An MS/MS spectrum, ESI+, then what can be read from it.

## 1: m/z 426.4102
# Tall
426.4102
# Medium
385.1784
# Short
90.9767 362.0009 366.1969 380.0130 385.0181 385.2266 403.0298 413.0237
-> Not annotated. It comes off at 13.1 min.

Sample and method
Species named by the depositors: Coral reef
Setting: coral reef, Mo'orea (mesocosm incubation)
Material: seawater exudate (dissolved organic matter)
Title: IIN - Coral Reef Metabolites Moorea
